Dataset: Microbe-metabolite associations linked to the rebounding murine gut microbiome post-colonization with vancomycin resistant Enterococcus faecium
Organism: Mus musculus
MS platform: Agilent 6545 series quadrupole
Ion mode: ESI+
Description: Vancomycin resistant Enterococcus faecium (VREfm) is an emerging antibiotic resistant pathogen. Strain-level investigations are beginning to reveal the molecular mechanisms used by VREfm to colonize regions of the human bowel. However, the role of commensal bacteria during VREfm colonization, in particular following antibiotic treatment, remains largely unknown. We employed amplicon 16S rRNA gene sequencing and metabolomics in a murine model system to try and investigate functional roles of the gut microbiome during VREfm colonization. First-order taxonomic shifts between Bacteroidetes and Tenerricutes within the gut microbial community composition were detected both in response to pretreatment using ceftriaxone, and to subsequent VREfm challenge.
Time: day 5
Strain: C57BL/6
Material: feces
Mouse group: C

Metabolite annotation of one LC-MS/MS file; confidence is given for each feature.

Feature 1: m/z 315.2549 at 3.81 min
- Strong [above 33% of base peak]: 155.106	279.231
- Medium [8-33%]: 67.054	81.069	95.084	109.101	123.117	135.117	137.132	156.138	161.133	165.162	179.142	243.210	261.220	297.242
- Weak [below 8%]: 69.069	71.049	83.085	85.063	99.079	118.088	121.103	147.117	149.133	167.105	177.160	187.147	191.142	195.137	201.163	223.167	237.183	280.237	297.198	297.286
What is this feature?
The ion is C18H35O4+. Confidence 1.00.
Peak formulas, by exact mass: 67.054 = C5H7+; 71.049 = C4H7O+; 81.069 = C6H9+; 83.085 = C6H11+; 99.079 = C6H11O+; 109.101 = C8H13+; 123.117 = C9H15+; 135.117 = C10H15+; 137.132 = C10H17+; 147.117 = C11H15+; 149.133 = C11H17+; 155.106 = C9H15O2+; 201.163 = C15H21+; 243.210 = C18H27+ loss of H8O4; 279.231 = C18H31O2+ loss of 2 H2O; 297.242 = C18H33O3+ loss of H2O

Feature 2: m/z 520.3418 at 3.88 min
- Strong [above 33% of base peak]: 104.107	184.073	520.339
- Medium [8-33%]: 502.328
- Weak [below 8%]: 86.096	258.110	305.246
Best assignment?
LPC 18:2, C26H50NO7P, [M+H]+; lysophosphatidylcholine by its class-specific fragments.
Peak formulas, by exact mass: 104.107 = C5H14NO+; 184.073 = C5H15NO4P+; 502.328 = C26H49NO6P+ loss of H2O; 520.339 = C26H51NO7P+ precursor

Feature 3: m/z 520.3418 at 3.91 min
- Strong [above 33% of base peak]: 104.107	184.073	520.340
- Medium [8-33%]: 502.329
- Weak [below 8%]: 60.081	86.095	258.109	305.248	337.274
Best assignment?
Level 3: LPC 18:2 | C26H50NO7P | [M+H]+. The chain is known only by its carbons and double bonds.
Peak formulas, by exact mass: 86.095 = C5H12N+; 104.107 = C5H14NO+; 184.073 = C5H15NO4P+; 502.329 = C26H49NO6P+ loss of H2O; 520.340 = C26H51NO7P+ precursor

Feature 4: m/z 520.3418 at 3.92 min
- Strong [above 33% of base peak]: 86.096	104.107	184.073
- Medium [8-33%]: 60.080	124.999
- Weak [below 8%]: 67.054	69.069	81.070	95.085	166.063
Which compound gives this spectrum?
[M+H]+ of LPC 18:2, C26H50NO7P (rule-based lipid annotation). The chain is known only by its carbons and double bonds.
Peak formulas, by exact mass: 60.080 = C3H10N+; 86.096 = C5H12N+; 104.107 = C5H14NO+; 124.999 = C2H6O4P+; 166.063 = C5H13NO3P+; 184.073 = C5H15NO4P+

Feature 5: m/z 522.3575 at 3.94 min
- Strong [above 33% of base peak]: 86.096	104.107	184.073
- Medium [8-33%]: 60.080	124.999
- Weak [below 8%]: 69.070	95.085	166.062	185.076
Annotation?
Level 3: LPC 18:1 | C26H52NO7P | [M+H]+.
Peak formulas, by exact mass: 60.080 = C3H10N+; 86.096 = C5H12N+; 104.107 = C5H14NO+; 124.999 = C2H6O4P+; 166.062 = C5H13NO3P+; 184.073 = C5H15NO4P+

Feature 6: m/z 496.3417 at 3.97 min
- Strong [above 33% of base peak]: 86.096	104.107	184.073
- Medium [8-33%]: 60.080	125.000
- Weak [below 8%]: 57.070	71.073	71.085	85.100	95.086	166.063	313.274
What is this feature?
Fragments are those of a lysophosphatidylcholine. Mass fits LPC 16:0, C24H50NO7P, as [M+H]+. The spectrum gives chain length, not branching or attachment site.
Peak formulas, by exact mass: 57.070 = C4H9+; 60.080 = C3H10N+; 86.096 = C5H12N+; 104.107 = C5H14NO+; 125.000 = C2H6O4P+; 166.063 = C5H13NO3P+; 184.073 = C5H15NO4P+

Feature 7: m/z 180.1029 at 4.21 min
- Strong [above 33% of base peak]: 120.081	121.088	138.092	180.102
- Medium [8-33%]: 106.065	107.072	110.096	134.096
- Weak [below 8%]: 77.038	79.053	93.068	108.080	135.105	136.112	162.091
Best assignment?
The ion is C10H14NO2+. Class: Pyridines and derivatives. Confidence 1.00.
Peak formulas, by exact mass: 77.038 = C6H5+; 106.065 = C7H8N+ loss of C3H6O2; 108.080 = C7H10N+ loss of C3H4O2; 110.096 = C7H12N+ loss of C3H2O2; 120.081 = C8H10N+ loss of C2H4O2; 121.088 = C8H11N+•; 134.096 = C9H12N+ loss of CH2O2; 136.112 = C9H14N+ loss of CO2; 138.092 = C8H12NO+ loss of C2H2O; 162.091 = C10H12NO+ loss of H2O; 180.102 = C10H14NO2+ precursor

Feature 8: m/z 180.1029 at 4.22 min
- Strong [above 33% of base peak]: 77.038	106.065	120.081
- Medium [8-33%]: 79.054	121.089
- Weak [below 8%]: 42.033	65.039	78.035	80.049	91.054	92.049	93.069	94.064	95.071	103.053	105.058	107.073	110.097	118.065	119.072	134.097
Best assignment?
Likely formula C10H13NO2 ([M+H]+, ion C10H14NO2+). Confidence 0.94.
Possible structures (probability): 3-(2,6-dimethyl-3-pyridinyl)propanoic acid, Cc1ccc(CCC(=O)O)c(C)n1 as [M+H]+ (7%); 3-(4,6-dimethyl-3-pyridinyl)propanoic acid, Cc1cc(C)c(CCC(=O)O)cn1 as [M+H]+ (4%); Sulcatin, Cc1cc[n+](C)cc1CCC(=O)O as [M+H]+ (4%); something else (85%)
Peak formulas, by exact mass: 77.038 = C6H5+; 79.054 = C6H7+; 91.054 = C7H7+ loss of C3H7NO2; 93.069 = C7H9+ loss of C3H5NO2; 106.065 = C7H8N+ loss of C3H6O2; 120.081 = C8H10N+ loss of C2H4O2; 121.089 = C8H11N+•

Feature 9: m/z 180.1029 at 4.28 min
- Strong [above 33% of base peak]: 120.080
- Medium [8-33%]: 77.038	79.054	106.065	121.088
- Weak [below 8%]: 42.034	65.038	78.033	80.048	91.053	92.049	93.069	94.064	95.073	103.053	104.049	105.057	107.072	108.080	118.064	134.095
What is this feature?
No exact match. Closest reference: 2-Hydroxy-N-phenylpropanamide, CC(O)C(=O)Nc1ccccc1 ([M+H]+ 166.0863), shifted by +14.0157 (+CH2). (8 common, 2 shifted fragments) So [M+H]+ of C10H13NO2. The scaffold is a hypothesis.
Peak formulas, by exact mass: 77.038 = C6H5+; 79.054 = C6H7+; 91.053 = C7H7+ loss of C3H7NO2; 92.049 = C6H6N+ loss of C4H8O2; 93.069 = C7H9+ loss of C3H5NO2; 94.064 = C6H8N+ loss of C4H6O2; 106.065 = C7H8N+ loss of C3H6O2; 108.080 = C7H10N+ loss of C3H4O2; 120.080 = C8H10N+ loss of C2H4O2

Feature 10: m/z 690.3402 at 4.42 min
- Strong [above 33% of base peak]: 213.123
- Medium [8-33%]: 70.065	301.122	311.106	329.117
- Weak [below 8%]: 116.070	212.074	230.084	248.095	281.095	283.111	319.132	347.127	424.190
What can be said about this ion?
The ion is C30H52N5O11S+. Confidence 0.91.
Peak formulas, by exact mass: 70.065 = C4H8N+; 116.070 = C5H10NO2+; 213.123 = C10H17N2O3+; 248.095 = C10H18NO4S+

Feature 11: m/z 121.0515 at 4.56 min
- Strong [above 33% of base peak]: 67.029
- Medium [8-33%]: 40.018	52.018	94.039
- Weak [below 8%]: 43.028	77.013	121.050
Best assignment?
Neutral formula C5H4N4 ([M+H]+); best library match Purine, SMILES c1ncc2nc[nH]c2n1. Belongs to Organoheterocyclic compounds / Imidazopyrimidines.
Peak formulas, by exact mass: 40.018 = C2H2N+ loss of C3H3N3; 52.018 = C3H2N+ loss of C2H3N3; 67.029 = C3H3N2+ loss of C2H2N2; 94.039 = C4H4N3+ loss of HCN; 121.050 = C5H5N4+ precursor

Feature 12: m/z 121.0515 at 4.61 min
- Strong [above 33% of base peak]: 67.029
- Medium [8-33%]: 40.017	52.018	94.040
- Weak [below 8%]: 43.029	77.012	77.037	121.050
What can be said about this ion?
[M+H]+, C5H4N4, c1ncc2nc[nH]c2n1, Purine [level 2]. Class: Organoheterocyclic compounds / Imidazopyrimidines.
Peak formulas, by exact mass: 40.017 = C2H2N+ loss of C3H3N3; 52.018 = C3H2N+ loss of C2H3N3; 67.029 = C3H3N2+ loss of C2H2N2; 94.040 = C4H4N3+ loss of HCN; 121.050 = C5H5N4+ precursor

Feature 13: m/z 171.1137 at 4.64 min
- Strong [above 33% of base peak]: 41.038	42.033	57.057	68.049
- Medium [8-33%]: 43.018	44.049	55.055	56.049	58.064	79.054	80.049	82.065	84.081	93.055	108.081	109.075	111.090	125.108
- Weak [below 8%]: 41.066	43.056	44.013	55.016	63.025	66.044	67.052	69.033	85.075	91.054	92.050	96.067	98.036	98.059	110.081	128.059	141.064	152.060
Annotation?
The ion is C8H15N2O2+. Confidence 0.99.
Peak formulas, by exact mass: 41.038 = C3H5+; 42.033 = C2H4N+; 43.018 = C2H3O+; 44.013 = CH2NO+; 44.049 = C2H6N+; 55.055 = C4H7+; 56.049 = C3H6N+; 58.064 = C3H8N+; 68.049 = C4H6N+; 79.054 = C6H7+ loss of C2H8N2O2; 80.049 = C5H6N+ loss of C3H9NO2; 82.065 = C5H8N+ loss of C3H7NO2; 84.081 = C5H10N+ loss of C3H5NO2; 85.075 = C4H9N2+ loss of C4H6O2; 92.050 = C6H6N+ loss of C2H9NO2; 108.081 = C7H10N+ loss of CH5NO2; 109.075 = C6H9N2+ loss of C2H6O2; 125.108 = C7H13N2+ loss of CH2O2

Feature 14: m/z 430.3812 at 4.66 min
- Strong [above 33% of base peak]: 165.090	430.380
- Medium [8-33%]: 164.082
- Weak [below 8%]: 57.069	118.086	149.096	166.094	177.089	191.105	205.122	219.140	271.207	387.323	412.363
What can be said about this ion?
No confident match or formula.

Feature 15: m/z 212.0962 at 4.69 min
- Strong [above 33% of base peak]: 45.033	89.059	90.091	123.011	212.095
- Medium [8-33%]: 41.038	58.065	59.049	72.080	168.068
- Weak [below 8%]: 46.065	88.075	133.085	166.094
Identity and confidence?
The ion is C7H18NO4S+. Class: Organic sulfonic acids and derivatives. Confidence 0.98.
Possible structures for C7H17NO4S [M+H]+ (probability): C[N+](C)(CCO)CCCS(=O)(=O)[O-] (30%); something else (70%)
Peak formulas, by exact mass: 41.038 = C3H5+; 45.033 = C2H5O+; 58.065 = C3H8N+; 59.049 = C3H7O+; 72.080 = C4H10N+; 89.059 = C4H9O2+; 90.091 = C4H12NO+; 123.011 = C3H7O3S+ loss of C4H11NO; 168.068 = C5H14NO3S+ loss of C2H4O; 212.095 = C7H18NO4S+ precursor

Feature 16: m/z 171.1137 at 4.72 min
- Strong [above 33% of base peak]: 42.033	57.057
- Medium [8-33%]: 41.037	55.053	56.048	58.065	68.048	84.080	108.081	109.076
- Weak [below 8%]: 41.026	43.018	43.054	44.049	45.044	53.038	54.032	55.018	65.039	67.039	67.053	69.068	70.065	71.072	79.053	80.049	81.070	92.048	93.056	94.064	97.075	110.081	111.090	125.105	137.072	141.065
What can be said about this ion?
Likely formula C8H14N2O2 ([M+H]+, ion C8H15N2O2+). Confidence 0.95.
Peak formulas, by exact mass: 42.033 = C2H4N+; 43.054 = C3H7+; 44.049 = C2H6N+; 53.038 = C4H5+; 55.053 = C4H7+; 58.065 = C3H8N+; 65.039 = C5H5+; 70.065 = C4H8N+; 80.049 = C5H6N+ loss of C3H9NO2; 81.070 = C6H9+ loss of C2H6N2O2; 94.064 = C6H8N+ loss of C2H7NO2; 108.081 = C7H10N+ loss of CH5NO2; 109.076 = C6H9N2+ loss of C2H6O2

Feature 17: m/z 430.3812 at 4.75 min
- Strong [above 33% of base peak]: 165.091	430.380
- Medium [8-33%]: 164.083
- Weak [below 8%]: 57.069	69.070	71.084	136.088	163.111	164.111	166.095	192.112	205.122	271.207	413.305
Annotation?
Unknown.

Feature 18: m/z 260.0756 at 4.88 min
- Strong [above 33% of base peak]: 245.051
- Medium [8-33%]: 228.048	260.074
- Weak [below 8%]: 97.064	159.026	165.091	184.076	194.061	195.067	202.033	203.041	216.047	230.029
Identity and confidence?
Likely formula C14H13NO2S ([M+H]+, ion C14H14NO2S+). Confidence 0.95.
Possible structures for C14H13NO2S [M+H]+ (probability): COC(=O)C1=CSC(C)c2c1[nH]c1ccccc21 (7%); 3,7-dimethoxy-10H-phenothiazine, COc1ccc2c(c1)Sc1cc(OC)ccc1N2 (6%); something else (87%)
Peak formulas, by exact mass: 228.048 = C13H10NOS+ loss of CH4O; 245.051 = C13H11NO2S+•; 260.074 = C14H14NO2S+ precursor
